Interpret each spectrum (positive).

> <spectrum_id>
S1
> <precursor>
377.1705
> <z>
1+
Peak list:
50.983 [4]
52.057 [5]
53.041 [4]
60.032 [5]
69.070 [6] C5H9+
86.097 [19] C5H12N+
116.034 [6] C4H6NO3+
120.081 [100] C8H10N+
166.086 [35] C9H12NO2+
184.097 [27] C9H14NO3+
224.237 [12]
Annotation: Likely formula C19H24N2O6 ([M+H]+, ion C19H25N2O6+). Likely class: Carboxylic acids and derivatives. Confidence 0.98. tR 3.5 min.
Candidates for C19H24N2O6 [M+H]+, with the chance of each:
CCC(C)C(NC(=O)C=CC(=O)O)C(=O)NC(Cc1ccccc1)C(=O)O (in silico) 10%
not listed 90%

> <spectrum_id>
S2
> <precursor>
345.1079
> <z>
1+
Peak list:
99.063 [6]
128.950 [6]
213.065 [9]
225.065 [14]
255.077 [15] C14H11N2O3+
263.082 [11] C16H11N2O2+
279.075 [6]
281.091 [18]
291.076 [24] C17H11N2O3+
299.104 [44] C16H15N2O4+
309.087 [95] C17H13N2O4+
327.097 [100] C17H15N2O5+
Annotation: Likely formula C17H16N2O6 ([M+H]+, ion C17H17N2O6+). Confidence 0.80. tR 3.1 min.
Candidates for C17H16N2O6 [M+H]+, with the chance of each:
O=C(O)c1cc2c([nH]c3ccccc32)c(C(=O)CC(O)C(O)CO)n1 (in silico) 11%
O=Cc1cc2c([nH]c3ccccc32)c(C(=O)C(O)C(O)C(O)CO)n1 (in silico) 3%
not listed 86%

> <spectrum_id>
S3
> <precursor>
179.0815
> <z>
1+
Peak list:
59.050 [6] C3H7O+
91.055 [100] C7H7+
106.065 [3]
117.058 [3]
118.065 [57] C8H8N+
119.085 [3]
121.066 [2]
133.065 [2]
134.060 [49] C8H8NO+
152.070 [7] C8H10NO2+
161.096 [2]
162.055 [4]
179.082 [3] C9H11N2O2+ precursor
Annotation: The ion is C9H11N2O2+. Confidence 1.00. tR 3.2 min.

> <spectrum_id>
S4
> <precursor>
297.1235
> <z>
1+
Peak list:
91.055 [100] C7H7+
118.065 [20] C8H8N+
133.065 [4] C9H9O+
134.060 [27] C8H8NO+
136.076 [3]
144.045 [17] C9H6NO+
152.071 [2]
162.055 [4]
179.082 [36] C9H11N2O2+
180.066 [27] C9H10NO3+
267.000 [4]
283.030 [9]
Annotation: Tentative composition C17H17N2O3+. This ion alone may not settle the call. Confidence 0.88. tR 3.2 min.

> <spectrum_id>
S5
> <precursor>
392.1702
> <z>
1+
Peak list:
71.104 [6]
89.936 [6]
103.039 [19] C4H7O3+
173.060 [7] C11H9O2+
188.071 [21] C11H10NO2+
221.042 [12]
221.069 [23] C11H11NO4+•
236.233 [6]
256.133 [11]
286.145 [7] C17H20NO3+
290.102 [27] C15H16NO5+
346.165 [100] C19H24NO5+
392.173 [12] C20H26NO7+ precursor
Annotation: Likely formula C20H25NO7 ([M+H]+, ion C20H26NO7+). Confidence 0.97. tR 3.2 min.

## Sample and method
Listed for the study as a whole: Botrytis cinerea, Bacillus subtilis
MS platform: Q Exactive HF
Study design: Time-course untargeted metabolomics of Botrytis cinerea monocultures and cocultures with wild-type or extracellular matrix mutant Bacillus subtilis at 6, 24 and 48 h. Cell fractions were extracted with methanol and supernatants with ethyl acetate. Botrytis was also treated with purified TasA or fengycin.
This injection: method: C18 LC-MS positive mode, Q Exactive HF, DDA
Dataset: Botrytis-Bacillus - Interaction
Repository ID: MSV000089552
